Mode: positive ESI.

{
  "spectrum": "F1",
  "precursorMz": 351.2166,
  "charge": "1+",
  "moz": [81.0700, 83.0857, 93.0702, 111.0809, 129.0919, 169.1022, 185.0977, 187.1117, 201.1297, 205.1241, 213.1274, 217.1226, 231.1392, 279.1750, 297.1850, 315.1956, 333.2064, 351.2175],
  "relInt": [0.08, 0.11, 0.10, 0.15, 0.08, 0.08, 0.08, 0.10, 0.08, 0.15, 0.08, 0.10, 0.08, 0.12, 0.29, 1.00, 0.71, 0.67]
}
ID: Composition C20H31O5+; not identified further. Estimated probability 1.00. It comes off at 11.6 min. Energy setting: 32.
Peak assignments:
m/z 81.0700 C6H9+
m/z 83.0857 C6H11+
m/z 93.0702 C7H9+
m/z 111.0809 C7H11O+
m/z 129.0919 C7H13O2+
m/z 169.1022 C13H13+
m/z 187.1117 C13H15O+
m/z 217.1226 C14H17O2+
m/z 279.1750 C20H23O+ (H8O4 lost)
m/z 297.1850 C20H25O2+ (3 H2O lost)
m/z 315.1956 C20H27O3+ (2 H2O lost)
m/z 333.2064 C20H29O4+ (H2O lost)
m/z 351.2175 C20H31O5+ precursor

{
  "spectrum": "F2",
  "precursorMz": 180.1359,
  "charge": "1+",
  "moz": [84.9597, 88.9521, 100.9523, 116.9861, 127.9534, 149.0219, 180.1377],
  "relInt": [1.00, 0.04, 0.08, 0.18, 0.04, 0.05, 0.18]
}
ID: Not annotated. It comes off at 11.6 min. Energy setting: 32.

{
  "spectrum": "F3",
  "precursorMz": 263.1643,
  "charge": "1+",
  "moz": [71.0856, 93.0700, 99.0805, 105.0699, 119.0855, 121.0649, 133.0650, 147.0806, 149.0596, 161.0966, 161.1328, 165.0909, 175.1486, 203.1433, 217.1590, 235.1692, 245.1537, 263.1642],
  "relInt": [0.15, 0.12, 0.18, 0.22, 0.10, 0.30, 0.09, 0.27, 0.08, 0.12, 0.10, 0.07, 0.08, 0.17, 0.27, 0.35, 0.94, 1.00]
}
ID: Composition C16H23O3+; not identified further. Estimated probability 1.00. It comes off at 11.6 min. Energy setting: 32.
Peak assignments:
m/z 71.0856 C5H11+
m/z 93.0700 C7H9+
m/z 99.0805 C6H11O+
m/z 105.0699 C8H9+
m/z 119.0855 C9H11+
m/z 121.0649 C8H9O+
m/z 133.0650 C9H9O+
m/z 147.0806 C10H11O+
m/z 149.0596 C9H9O2+
m/z 161.0966 C11H13O+
m/z 161.1328 C12H17+
m/z 165.0909 C10H13O2+ (C6H10O lost)
m/z 175.1486 C13H19+ (C3H4O3 lost)
m/z 203.1433 C14H19O+ (C2H4O2 lost)
m/z 217.1590 C15H21O+ (CH2O2 lost)
m/z 235.1692 C15H23O2+ (CO lost)
m/z 245.1537 C16H21O2+ (H2O lost)
m/z 263.1642 C16H23O3+ precursor

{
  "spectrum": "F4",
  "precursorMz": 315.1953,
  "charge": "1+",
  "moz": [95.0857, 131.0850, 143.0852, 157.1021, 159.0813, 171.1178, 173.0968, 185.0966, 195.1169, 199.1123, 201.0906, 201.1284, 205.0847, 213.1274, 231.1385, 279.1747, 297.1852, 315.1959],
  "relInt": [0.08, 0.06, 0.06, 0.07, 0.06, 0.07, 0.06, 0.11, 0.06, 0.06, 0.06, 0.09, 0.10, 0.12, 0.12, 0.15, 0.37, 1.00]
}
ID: Composition C20H27O3+; not identified further. Estimated probability 1.00. Co-elutes with F1, which gives this ion as a fragment: possibly formed in the source. It comes off at 11.7 min. Energy setting: 32.
Peak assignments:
m/z 95.0857 C7H11+
m/z 131.0850 C10H11+
m/z 143.0852 C11H11+
m/z 157.1021 C12H13+
m/z 159.0813 C11H11O+
m/z 171.1178 C13H15+
m/z 173.0968 C12H13O+
m/z 185.0966 C13H13O+
m/z 195.1169 C15H15+
m/z 199.1123 C14H15O+
m/z 201.0906 C13H13O2+
m/z 201.1284 C14H17O+
m/z 213.1274 C15H17O+
m/z 231.1385 C15H19O2+ (C5H8O lost)
m/z 279.1747 C20H23O+ (2 H2O lost)
m/z 297.1852 C20H25O2+ (H2O lost)
m/z 315.1959 C20H27O3+ precursor

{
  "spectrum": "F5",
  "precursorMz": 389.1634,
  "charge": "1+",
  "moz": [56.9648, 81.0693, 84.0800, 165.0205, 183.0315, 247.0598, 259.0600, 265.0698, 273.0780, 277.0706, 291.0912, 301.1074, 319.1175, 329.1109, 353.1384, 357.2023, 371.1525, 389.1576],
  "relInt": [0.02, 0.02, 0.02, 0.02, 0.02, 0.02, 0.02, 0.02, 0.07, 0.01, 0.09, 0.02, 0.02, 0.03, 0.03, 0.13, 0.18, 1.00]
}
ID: Unknown. It comes off at 11.7 min. Energy setting: 32.

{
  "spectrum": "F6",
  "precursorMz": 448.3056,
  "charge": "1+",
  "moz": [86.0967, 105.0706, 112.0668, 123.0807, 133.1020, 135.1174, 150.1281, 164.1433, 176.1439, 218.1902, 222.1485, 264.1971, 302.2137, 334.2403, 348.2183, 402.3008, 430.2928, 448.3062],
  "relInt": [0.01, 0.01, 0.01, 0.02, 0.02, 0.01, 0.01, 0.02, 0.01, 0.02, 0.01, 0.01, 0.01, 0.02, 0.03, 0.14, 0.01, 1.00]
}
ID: Composition C26H42NO5+; not identified further. Estimated probability 0.99. It comes off at 11.7 min. Energy setting: 32.
Peak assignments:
m/z 86.0967 C5H12N+
m/z 105.0706 C8H9+
m/z 123.0807 C8H11O+
m/z 133.1020 C10H13+
m/z 135.1174 C10H15+
m/z 150.1281 C10H16N+
m/z 164.1433 C11H18N+
m/z 176.1439 C12H18N+
m/z 218.1902 C15H24N+
m/z 222.1485 C13H20NO2+
m/z 348.2183 C20H30NO4+
m/z 402.3008 C25H40NO3+ (CH2O2 lost)
m/z 448.3062 C26H42NO5+ precursor

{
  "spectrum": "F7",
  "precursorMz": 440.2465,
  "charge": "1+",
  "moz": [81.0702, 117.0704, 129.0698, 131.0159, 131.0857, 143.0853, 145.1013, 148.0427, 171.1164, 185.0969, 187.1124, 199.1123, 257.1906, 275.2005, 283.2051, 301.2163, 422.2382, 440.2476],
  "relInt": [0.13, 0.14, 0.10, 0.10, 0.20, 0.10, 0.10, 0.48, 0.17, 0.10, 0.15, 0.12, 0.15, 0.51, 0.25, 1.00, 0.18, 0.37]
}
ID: Composition C23H38NO5S+; not identified further. Estimated probability 0.99. It comes off at 11.7 min. Energy setting: 32.
Peak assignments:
m/z 81.0702 C6H9+
m/z 117.0704 C9H9+
m/z 129.0698 C10H9+
m/z 131.0159 C5H7O2S+
m/z 131.0857 C10H11+
m/z 143.0853 C11H11+
m/z 145.1013 C11H13+
m/z 148.0427 C5H10NO2S+
m/z 171.1164 C13H15+
m/z 185.0969 C13H13O+
m/z 187.1124 C13H15O+
m/z 199.1123 C14H15O+
m/z 257.1906 C18H25O+
m/z 275.2005 C18H27O2+
m/z 283.2051 C20H27O+
m/z 301.2163 C20H29O2+
m/z 440.2476 C23H38NO5S+ precursor

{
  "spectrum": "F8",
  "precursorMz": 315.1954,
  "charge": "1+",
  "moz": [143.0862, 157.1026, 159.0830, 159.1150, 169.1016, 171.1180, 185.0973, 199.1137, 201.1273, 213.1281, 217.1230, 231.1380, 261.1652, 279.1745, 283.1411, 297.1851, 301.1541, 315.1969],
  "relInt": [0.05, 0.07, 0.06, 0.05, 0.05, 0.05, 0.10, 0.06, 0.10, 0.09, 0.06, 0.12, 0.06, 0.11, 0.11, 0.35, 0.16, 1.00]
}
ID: Composition C20H27O3+; not identified further. Estimated probability 0.99. It comes off at 11.7 min. Energy setting: 32.
Peak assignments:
m/z 143.0862 C11H11+
m/z 169.1016 C13H13+
m/z 201.1273 C14H17O+
m/z 213.1281 C15H17O+
m/z 217.1230 C14H17O2+ (C6H10O lost)
m/z 231.1380 C15H19O2+ (C5H8O lost)
m/z 279.1745 C20H23O+ (2 H2O lost)
m/z 297.1851 C20H25O2+ (H2O lost)
m/z 315.1969 C20H27O3+ precursor

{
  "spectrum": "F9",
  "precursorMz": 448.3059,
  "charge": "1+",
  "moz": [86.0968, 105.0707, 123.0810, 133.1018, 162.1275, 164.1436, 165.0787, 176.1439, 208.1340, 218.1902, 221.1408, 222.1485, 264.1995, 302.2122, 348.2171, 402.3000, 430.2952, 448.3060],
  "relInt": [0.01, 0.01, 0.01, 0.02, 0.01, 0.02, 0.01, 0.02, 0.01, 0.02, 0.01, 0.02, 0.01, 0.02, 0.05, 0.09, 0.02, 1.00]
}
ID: Composition C26H42NO5+; not identified further. Estimated probability 0.99. It comes off at 11.7 min. Energy setting: 32.
Peak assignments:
m/z 86.0968 C5H12N+
m/z 105.0707 C8H9+
m/z 123.0810 C8H11O+
m/z 133.1018 C10H13+
m/z 162.1275 C11H16N+
m/z 164.1436 C11H18N+
m/z 165.0787 C9H11NO2+•
m/z 176.1439 C12H18N+
m/z 208.1340 C12H18NO2+
m/z 218.1902 C15H24N+
m/z 222.1485 C13H20NO2+
m/z 302.2122 C19H28NO2+
m/z 348.2171 C20H30NO4+
m/z 402.3000 C25H40NO3+ (CH2O2 lost)
m/z 430.2952 C26H40NO4+ (H2O lost)
m/z 448.3060 C26H42NO5+ precursor

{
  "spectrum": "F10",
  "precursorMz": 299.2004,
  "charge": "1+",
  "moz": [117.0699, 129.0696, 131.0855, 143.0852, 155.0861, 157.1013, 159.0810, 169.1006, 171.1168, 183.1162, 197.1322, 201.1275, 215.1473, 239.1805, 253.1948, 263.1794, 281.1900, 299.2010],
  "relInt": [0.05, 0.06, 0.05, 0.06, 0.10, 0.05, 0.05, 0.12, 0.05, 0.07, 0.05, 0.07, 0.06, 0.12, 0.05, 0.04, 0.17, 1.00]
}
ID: Composition C20H27O2+; not identified further. Estimated probability 1.00. It comes off at 11.8 min. Energy setting: 32.
Peak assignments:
m/z 117.0699 C9H9+
m/z 129.0696 C10H9+
m/z 131.0855 C10H11+
m/z 143.0852 C11H11+
m/z 155.0861 C12H11+
m/z 157.1013 C12H13+
m/z 159.0810 C11H11O+
m/z 169.1006 C13H13+
m/z 171.1168 C13H15+
m/z 183.1162 C14H15+
m/z 197.1322 C15H17+
m/z 201.1275 C14H17O+ (C6H10O lost)
m/z 239.1805 C18H23+ (C2H4O2 lost)
m/z 253.1948 C19H25+ (CH2O2 lost)
m/z 263.1794 C20H23+ (2 H2O lost)
m/z 281.1900 C20H25O+ (H2O lost)
m/z 299.2010 C20H27O2+ precursor

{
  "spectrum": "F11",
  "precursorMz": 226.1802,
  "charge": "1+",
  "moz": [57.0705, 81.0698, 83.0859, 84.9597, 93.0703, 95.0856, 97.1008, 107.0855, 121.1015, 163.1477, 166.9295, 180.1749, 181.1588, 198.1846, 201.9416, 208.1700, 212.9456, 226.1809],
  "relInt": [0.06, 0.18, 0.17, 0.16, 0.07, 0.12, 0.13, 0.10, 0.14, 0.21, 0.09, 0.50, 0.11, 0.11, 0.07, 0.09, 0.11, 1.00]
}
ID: Composition C13H24NO2+; not identified further. May be an in-source fragment. Estimated probability 0.99. It comes off at 11.8 min. Energy setting: 32.
Peak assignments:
m/z 57.0705 C4H9+
m/z 81.0698 C6H9+
m/z 83.0859 C6H11+
m/z 93.0703 C7H9+
m/z 95.0856 C7H11+
m/z 97.1008 C7H13+
m/z 107.0855 C8H11+
m/z 121.1015 C9H13+
m/z 163.1477 C12H19+ (CH5NO2 lost)
m/z 180.1749 C12H22N+ (CH2O2 lost)
m/z 181.1588 C12H21O+ (CH3NO lost)
m/z 198.1846 C12H24NO+ (CO lost)
m/z 208.1700 C13H22NO+ (H2O lost)
m/z 226.1809 C13H24NO2+ precursor

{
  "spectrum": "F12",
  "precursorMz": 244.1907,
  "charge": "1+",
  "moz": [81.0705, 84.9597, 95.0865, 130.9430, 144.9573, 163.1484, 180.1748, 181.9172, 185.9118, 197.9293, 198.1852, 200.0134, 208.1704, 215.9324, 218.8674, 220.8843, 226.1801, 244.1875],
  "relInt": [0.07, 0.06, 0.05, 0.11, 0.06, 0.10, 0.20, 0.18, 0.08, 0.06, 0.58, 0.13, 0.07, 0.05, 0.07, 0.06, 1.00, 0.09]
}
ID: Composition C13H26NO3+; not identified further. Estimated probability 0.99. It comes off at 11.8 min. Energy setting: 32.
Peak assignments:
m/z 81.0705 C6H9+
m/z 95.0865 C7H11+
m/z 163.1484 C12H19+ (CH7NO3 lost)
m/z 180.1748 C12H22N+ (CH2O2 + H2O lost)
m/z 198.1852 C12H24NO+ (CH2O2 lost)
m/z 208.1704 C13H22NO+ (2 H2O lost)
m/z 226.1801 C13H24NO2+ (H2O lost)

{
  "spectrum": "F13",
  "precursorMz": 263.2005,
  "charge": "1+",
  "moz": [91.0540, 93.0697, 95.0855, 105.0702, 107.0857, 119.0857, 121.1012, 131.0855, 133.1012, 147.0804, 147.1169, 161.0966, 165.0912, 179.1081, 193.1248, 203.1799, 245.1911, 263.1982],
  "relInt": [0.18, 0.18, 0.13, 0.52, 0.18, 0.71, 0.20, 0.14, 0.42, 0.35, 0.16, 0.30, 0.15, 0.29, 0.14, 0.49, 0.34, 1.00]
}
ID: No confident match or formula. It comes off at 11.8 min. Energy setting: 32.

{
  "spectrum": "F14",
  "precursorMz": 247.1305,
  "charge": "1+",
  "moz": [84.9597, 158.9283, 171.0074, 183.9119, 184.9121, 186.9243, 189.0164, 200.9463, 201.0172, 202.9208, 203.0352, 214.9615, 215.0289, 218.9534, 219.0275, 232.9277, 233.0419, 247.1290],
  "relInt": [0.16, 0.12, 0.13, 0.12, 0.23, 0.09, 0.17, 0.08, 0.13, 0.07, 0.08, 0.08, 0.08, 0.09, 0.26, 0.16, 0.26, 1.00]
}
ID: Unassigned. It comes off at 11.8 min. Energy setting: 32.

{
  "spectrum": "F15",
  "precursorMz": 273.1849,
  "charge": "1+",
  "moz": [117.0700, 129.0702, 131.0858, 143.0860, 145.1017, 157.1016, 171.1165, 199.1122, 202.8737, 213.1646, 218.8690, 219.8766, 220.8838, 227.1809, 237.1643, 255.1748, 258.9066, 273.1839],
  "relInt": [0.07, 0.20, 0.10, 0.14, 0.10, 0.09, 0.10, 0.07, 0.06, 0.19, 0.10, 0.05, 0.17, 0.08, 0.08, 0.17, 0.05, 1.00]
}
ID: Composition C18H25O2+; not identified further. Estimated probability 0.99. It comes off at 11.8 min. Energy setting: 32.
Peak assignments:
m/z 117.0700 C9H9+
m/z 129.0702 C10H9+
m/z 131.0858 C10H11+
m/z 143.0860 C11H11+
m/z 145.1017 C11H13+
m/z 157.1016 C12H13+
m/z 171.1165 C13H15+
m/z 199.1122 C14H15O+ (C4H10O lost)
m/z 213.1646 C16H21+ (C2H4O2 lost)
m/z 237.1643 C18H21+ (2 H2O lost)
m/z 255.1748 C18H23O+ (H2O lost)
m/z 273.1839 C18H25O2+ precursor

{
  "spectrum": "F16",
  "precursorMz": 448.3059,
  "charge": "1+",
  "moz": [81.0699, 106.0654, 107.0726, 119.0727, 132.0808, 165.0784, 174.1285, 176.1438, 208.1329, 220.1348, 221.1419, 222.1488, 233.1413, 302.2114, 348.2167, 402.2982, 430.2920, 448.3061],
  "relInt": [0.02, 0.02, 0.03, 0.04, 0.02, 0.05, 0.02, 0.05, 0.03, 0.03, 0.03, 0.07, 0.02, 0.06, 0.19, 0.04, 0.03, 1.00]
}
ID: Composition C26H42NO5+; not identified further. Estimated probability 0.97. It comes off at 11.8 min. Energy setting: 32.
Peak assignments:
m/z 81.0699 C6H9+
m/z 106.0654 C7H8N+
m/z 107.0726 C7H9N+•
m/z 119.0727 C8H9N+•
m/z 132.0808 C9H10N+
m/z 165.0784 C9H11NO2+•
m/z 174.1285 C12H16N+
m/z 176.1438 C12H18N+
m/z 208.1329 C12H18NO2+
m/z 221.1419 C13H19NO2+•
m/z 222.1488 C13H20NO2+
m/z 233.1413 C14H19NO2+•
m/z 302.2114 C19H28NO2+
m/z 348.2167 C20H30NO4+
m/z 448.3061 C26H42NO5+ precursor

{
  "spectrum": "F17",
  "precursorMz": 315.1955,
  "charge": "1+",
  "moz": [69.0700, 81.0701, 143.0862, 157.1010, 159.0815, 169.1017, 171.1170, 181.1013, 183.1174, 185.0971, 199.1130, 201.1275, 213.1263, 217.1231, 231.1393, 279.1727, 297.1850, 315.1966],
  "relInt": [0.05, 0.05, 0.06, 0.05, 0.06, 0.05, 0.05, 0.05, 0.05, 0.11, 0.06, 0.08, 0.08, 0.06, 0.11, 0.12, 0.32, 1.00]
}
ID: Composition C20H27O3+; not identified further. Estimated probability 1.00. It comes off at 11.8 min. Energy setting: 32.
Candidates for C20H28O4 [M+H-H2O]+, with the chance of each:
PGB3 (LMFA03010141), CCC=CCC(O)C=CC1=C(CC=CCCCC(=O)O)C(=O)CC1, p=15%
none of these, p=85%
Peak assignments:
m/z 69.0700 C5H9+
m/z 81.0701 C6H9+
m/z 143.0862 C11H11+
m/z 157.1010 C12H13+
m/z 159.0815 C11H11O+
m/z 169.1017 C13H13+
m/z 171.1170 C13H15+
m/z 181.1013 C14H13+
m/z 183.1174 C14H15+
m/z 185.0971 C13H13O+
m/z 201.1275 C14H17O+
m/z 217.1231 C14H17O2+ (C6H10O lost)
m/z 297.1850 C20H25O2+ (H2O lost)
m/z 315.1966 C20H27O3+ precursor

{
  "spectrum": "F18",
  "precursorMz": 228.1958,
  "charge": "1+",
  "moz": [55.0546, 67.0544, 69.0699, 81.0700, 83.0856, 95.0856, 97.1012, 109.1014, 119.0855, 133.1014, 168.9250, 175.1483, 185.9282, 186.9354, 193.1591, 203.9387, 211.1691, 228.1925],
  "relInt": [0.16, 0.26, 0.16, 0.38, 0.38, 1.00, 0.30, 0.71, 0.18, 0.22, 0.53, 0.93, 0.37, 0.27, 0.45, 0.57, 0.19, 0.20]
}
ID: Composition C13H26NO2+; not identified further. Estimated probability 0.99. It comes off at 11.8 min. Energy setting: 32.
Peak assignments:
m/z 55.0546 C4H7+
m/z 67.0544 C5H7+
m/z 69.0699 C5H9+
m/z 81.0700 C6H9+
m/z 83.0856 C6H11+
m/z 95.0856 C7H11+
m/z 97.1012 C7H13+
m/z 109.1014 C8H13+
m/z 119.0855 C9H11+
m/z 133.1014 C10H13+ (C3H13NO2 lost)
m/z 175.1483 C13H19+ (2 H2O + NH3 lost)
m/z 193.1591 C13H21O+ (H2O + NH3 lost)
m/z 211.1691 C13H23O2+ (NH3 lost)

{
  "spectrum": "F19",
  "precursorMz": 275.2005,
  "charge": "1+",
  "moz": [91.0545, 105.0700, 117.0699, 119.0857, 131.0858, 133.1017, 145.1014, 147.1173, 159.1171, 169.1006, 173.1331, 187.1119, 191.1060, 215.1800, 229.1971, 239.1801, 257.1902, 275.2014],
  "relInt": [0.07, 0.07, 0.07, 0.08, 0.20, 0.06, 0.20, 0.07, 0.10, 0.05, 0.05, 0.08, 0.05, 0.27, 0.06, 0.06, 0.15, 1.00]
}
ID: Composition C18H27O2+; not identified further. Estimated probability 1.00. It comes off at 11.8 min. Energy setting: 32.
Peak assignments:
m/z 91.0545 C7H7+
m/z 105.0700 C8H9+
m/z 117.0699 C9H9+
m/z 119.0857 C9H11+
m/z 131.0858 C10H11+
m/z 133.1017 C10H13+
m/z 145.1014 C11H13+
m/z 147.1173 C11H15+
m/z 159.1171 C12H15+
m/z 173.1331 C13H17+
m/z 187.1119 C13H15O+ (C5H12O lost)
m/z 191.1060 C12H15O2+ (C6H12 lost)
m/z 215.1800 C16H23+ (C2H4O2 lost)
m/z 239.1801 C18H23+ (2 H2O lost)
m/z 257.1902 C18H25O+ (H2O lost)
m/z 275.2014 C18H27O2+ precursor

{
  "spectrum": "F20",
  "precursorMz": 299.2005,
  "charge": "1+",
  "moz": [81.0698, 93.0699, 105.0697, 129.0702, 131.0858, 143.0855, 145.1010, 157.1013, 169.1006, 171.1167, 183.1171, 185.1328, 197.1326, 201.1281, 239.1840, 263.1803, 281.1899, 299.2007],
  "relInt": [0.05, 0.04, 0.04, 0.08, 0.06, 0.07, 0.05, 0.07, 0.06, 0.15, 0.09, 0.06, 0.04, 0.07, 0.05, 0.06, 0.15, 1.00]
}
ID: Composition C20H27O2+; not identified further. Estimated probability 1.00. It comes off at 11.8 min. Energy setting: 32.
Peak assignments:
m/z 81.0698 C6H9+
m/z 93.0699 C7H9+
m/z 105.0697 C8H9+
m/z 129.0702 C10H9+
m/z 131.0858 C10H11+
m/z 143.0855 C11H11+
m/z 145.1010 C11H13+
m/z 157.1013 C12H13+
m/z 169.1006 C13H13+
m/z 171.1167 C13H15+
m/z 183.1171 C14H15+
m/z 185.1328 C14H17+
m/z 197.1326 C15H17+
m/z 201.1281 C14H17O+ (C6H10O lost)
m/z 263.1803 C20H23+ (2 H2O lost)
m/z 281.1899 C20H25O+ (H2O lost)
m/z 299.2007 C20H27O2+ precursor

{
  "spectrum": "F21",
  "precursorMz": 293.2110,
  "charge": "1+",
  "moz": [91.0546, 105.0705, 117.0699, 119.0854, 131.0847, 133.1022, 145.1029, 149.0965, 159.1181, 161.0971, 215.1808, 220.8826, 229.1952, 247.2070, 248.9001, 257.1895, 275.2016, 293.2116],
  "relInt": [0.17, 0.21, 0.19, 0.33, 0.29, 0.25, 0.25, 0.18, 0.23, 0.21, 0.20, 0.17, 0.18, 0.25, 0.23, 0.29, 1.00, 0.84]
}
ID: Composition C18H29O3+; not identified further. Estimated probability 1.00. It comes off at 11.8 min. Energy setting: 32.
Peak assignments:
m/z 91.0546 C7H7+
m/z 105.0705 C8H9+
m/z 117.0699 C9H9+
m/z 119.0854 C9H11+
m/z 131.0847 C10H11+
m/z 133.1022 C10H13+
m/z 149.0965 C10H13O+
m/z 161.0971 C11H13O+
m/z 229.1952 C17H25+ (CH2O2 + H2O lost)
m/z 257.1895 C18H25O+ (2 H2O lost)
m/z 275.2016 C18H27O2+ (H2O lost)
m/z 293.2116 C18H29O3+ precursor

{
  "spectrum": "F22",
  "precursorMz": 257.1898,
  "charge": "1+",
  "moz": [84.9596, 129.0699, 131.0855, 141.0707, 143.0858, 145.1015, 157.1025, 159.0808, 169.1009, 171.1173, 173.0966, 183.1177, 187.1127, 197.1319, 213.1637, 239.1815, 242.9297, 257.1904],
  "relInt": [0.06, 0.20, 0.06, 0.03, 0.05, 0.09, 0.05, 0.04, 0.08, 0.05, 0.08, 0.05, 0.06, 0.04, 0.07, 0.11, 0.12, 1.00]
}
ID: Composition C18H25O+; not identified further. Estimated probability 1.00. It comes off at 11.8 min. Energy setting: 32.
Peak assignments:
m/z 129.0699 C10H9+
m/z 131.0855 C10H11+
m/z 141.0707 C11H9+
m/z 143.0858 C11H11+
m/z 145.1015 C11H13+
m/z 159.0808 C11H11O+ (C7H14 lost)
m/z 169.1009 C13H13+ (C5H12O lost)
m/z 171.1173 C13H15+ (C5H10O lost)
m/z 173.0966 C12H13O+ (C6H12 lost)
m/z 183.1177 C14H15+ (C4H10O lost)
m/z 187.1127 C13H15O+ (C5H10 lost)
m/z 197.1319 C15H17+ (C3H8O lost)
m/z 213.1637 C16H21+ (C2H4O lost)
m/z 257.1904 C18H25O+ precursor

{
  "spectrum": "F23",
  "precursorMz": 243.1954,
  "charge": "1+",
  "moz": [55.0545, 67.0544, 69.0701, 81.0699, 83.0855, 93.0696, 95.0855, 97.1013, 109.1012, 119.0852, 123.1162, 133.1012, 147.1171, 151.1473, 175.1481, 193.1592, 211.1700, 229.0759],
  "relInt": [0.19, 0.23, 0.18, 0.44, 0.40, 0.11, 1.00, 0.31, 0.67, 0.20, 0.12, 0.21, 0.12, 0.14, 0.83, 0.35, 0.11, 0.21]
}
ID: Composition C14H27O3+; not identified further. Estimated probability 0.99. It comes off at 11.8 min. Energy setting: 32.
Peak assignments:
m/z 55.0545 C4H7+
m/z 67.0544 C5H7+
m/z 69.0701 C5H9+
m/z 81.0699 C6H9+
m/z 83.0855 C6H11+
m/z 93.0696 C7H9+
m/z 95.0855 C7H11+
m/z 97.1013 C7H13+
m/z 109.1012 C8H13+
m/z 119.0852 C9H11+
m/z 123.1162 C9H15+
m/z 133.1012 C10H13+
m/z 147.1171 C11H15+ (C3H12O3 lost)
m/z 151.1473 C11H19+ (C3H8O3 lost)
m/z 175.1481 C13H19+ (CH8O3 lost)
m/z 193.1592 C13H21O+ (CH6O2 lost)
m/z 211.1700 C13H23O2+ (CH4O lost)

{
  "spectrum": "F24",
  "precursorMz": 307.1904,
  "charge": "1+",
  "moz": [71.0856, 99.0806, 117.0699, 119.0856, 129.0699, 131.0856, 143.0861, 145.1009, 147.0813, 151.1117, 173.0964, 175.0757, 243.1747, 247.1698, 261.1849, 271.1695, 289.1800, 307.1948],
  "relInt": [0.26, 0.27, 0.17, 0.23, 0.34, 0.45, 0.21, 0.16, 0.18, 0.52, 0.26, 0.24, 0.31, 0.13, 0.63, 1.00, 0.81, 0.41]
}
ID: Composition C18H27O4+; not identified further. Estimated probability 1.00. It comes off at 11.9 min. Energy setting: 32.
Candidates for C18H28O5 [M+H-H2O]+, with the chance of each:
CCCCCC(=O)CCC1C(=O)CC(O)C1CC=CCC(=O)O, p=14%
none of these, p=86%
Peak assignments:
m/z 71.0856 C5H11+
m/z 99.0806 C6H11O+
m/z 117.0699 C9H9+
m/z 119.0856 C9H11+
m/z 129.0699 C10H9+
m/z 131.0856 C10H11+
m/z 143.0861 C11H11+
m/z 145.1009 C11H13+
m/z 147.0813 C10H11O+
m/z 151.1117 C10H15O+
m/z 173.0964 C12H13O+
m/z 175.0757 C11H11O2+
m/z 243.1747 C17H23O+ (CH2O2 + H2O lost)
m/z 247.1698 C16H23O2+ (C2H4O2 lost)
m/z 261.1849 C17H25O2+ (CH2O2 lost)
m/z 271.1695 C18H23O2+ (2 H2O lost)
m/z 289.1800 C18H25O3+ (H2O lost)

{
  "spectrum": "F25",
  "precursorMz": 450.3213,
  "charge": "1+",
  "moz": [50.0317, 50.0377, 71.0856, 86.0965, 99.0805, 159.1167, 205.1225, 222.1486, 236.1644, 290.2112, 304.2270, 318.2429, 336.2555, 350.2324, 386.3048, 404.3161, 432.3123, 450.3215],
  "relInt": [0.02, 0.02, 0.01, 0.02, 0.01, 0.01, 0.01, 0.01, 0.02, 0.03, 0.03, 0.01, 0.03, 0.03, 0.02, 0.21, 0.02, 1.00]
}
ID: Composition C26H44NO5+; not identified further. Estimated probability 0.98. It comes off at 11.9 min. Energy setting: 32.
Peak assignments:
m/z 71.0856 C5H11+
m/z 86.0965 C5H12N+
m/z 99.0805 C6H11O+
m/z 159.1167 C12H15+
m/z 205.1225 C13H17O2+
m/z 222.1486 C13H20NO2+
m/z 236.1644 C14H22NO2+
m/z 290.2112 C18H28NO2+
m/z 304.2270 C19H30NO2+
m/z 318.2429 C20H32NO2+
m/z 350.2324 C20H32NO4+
m/z 386.3048 C25H40NO2+ (CH2O2 + H2O lost)
m/z 404.3161 C25H42NO3+ (CH2O2 lost)
m/z 432.3123 C26H42NO4+ (H2O lost)
m/z 450.3215 C26H44NO5+ precursor

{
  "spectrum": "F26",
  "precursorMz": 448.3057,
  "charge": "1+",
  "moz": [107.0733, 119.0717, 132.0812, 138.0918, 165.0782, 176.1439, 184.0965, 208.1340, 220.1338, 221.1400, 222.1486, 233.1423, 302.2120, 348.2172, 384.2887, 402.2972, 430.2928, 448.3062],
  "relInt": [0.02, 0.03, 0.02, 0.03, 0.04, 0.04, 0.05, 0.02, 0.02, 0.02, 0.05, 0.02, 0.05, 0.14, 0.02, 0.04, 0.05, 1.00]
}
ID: Composition C26H42NO5+; not identified further. Estimated probability 0.97. It comes off at 11.9 min. Energy setting: 32.
Peak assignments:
m/z 107.0733 C7H9N+•
m/z 132.0812 C9H10N+
m/z 138.0918 C8H12NO+
m/z 165.0782 C9H11NO2+•
m/z 176.1439 C12H18N+
m/z 184.0965 C9H14NO3+
m/z 208.1340 C12H18NO2+
m/z 220.1338 C13H18NO2+
m/z 222.1486 C13H20NO2+
m/z 302.2120 C19H28NO2+
m/z 348.2172 C20H30NO4+
m/z 384.2887 C25H38NO2+ (CH2O2 + H2O lost)
m/z 448.3062 C26H42NO5+ precursor

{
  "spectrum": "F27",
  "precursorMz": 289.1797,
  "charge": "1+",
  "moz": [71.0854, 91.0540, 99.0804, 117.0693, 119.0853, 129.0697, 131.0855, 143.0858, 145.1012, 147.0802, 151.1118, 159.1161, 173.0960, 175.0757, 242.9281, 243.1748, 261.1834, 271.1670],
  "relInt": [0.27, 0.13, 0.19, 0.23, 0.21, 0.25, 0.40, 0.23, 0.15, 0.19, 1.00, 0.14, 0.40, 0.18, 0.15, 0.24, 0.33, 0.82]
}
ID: Composition C18H25O3+; not identified further. Estimated probability 1.00. Co-elutes with F24, which gives this ion as a fragment: possibly formed in the source. It comes off at 11.9 min. Energy setting: 32.
Peak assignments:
m/z 71.0854 C5H11+
m/z 91.0540 C7H7+
m/z 99.0804 C6H11O+
m/z 117.0693 C9H9+
m/z 119.0853 C9H11+
m/z 129.0697 C10H9+
m/z 131.0855 C10H11+
m/z 143.0858 C11H11+
m/z 145.1012 C11H13+
m/z 147.0802 C10H11O+
m/z 151.1118 C10H15O+
m/z 159.1161 C12H15+
m/z 173.0960 C12H13O+
m/z 175.0757 C11H11O2+
m/z 243.1748 C17H23O+ (CH2O2 lost)

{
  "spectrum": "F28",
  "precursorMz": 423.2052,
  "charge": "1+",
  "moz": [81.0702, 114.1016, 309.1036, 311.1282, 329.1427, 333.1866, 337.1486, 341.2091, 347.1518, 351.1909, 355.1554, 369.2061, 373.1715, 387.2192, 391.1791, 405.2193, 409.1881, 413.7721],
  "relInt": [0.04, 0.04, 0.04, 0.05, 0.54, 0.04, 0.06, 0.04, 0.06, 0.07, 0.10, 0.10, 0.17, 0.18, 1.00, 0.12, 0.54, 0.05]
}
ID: Unknown. It comes off at 11.9 min. Energy setting: 32.

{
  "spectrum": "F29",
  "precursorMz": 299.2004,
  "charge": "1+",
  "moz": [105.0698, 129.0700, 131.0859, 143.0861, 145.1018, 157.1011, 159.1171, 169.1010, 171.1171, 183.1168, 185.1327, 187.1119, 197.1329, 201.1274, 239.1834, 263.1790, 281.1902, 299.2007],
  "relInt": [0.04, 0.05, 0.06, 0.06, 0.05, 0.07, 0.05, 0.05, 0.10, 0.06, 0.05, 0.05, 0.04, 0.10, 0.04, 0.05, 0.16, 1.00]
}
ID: Composition C20H27O2+; not identified further. Estimated probability 1.00. It comes off at 11.9 min. Energy setting: 32.
Peak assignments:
m/z 105.0698 C8H9+
m/z 129.0700 C10H9+
m/z 131.0859 C10H11+
m/z 143.0861 C11H11+
m/z 145.1018 C11H13+
m/z 157.1011 C12H13+
m/z 159.1171 C12H15+
m/z 169.1010 C13H13+
m/z 171.1171 C13H15+
m/z 183.1168 C14H15+
m/z 185.1327 C14H17+
m/z 187.1119 C13H15O+
m/z 197.1329 C15H17+
m/z 201.1274 C14H17O+ (C6H10O lost)
m/z 263.1790 C20H23+ (2 H2O lost)
m/z 281.1902 C20H25O+ (H2O lost)
m/z 299.2007 C20H27O2+ precursor

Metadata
Organism or sample type: Homo sapiens
Acquired on: Thermo Q Exactive HF-X Orbitrap
This injection: birth outcome: Not-live birth; clinical group: low semen quality; material: seminal plasma; chromatography: Reversed phase; Acquity UPLC HSS T3 C18 (100 x 2.1mm, 1.8um); seminal quality: LSQ
Data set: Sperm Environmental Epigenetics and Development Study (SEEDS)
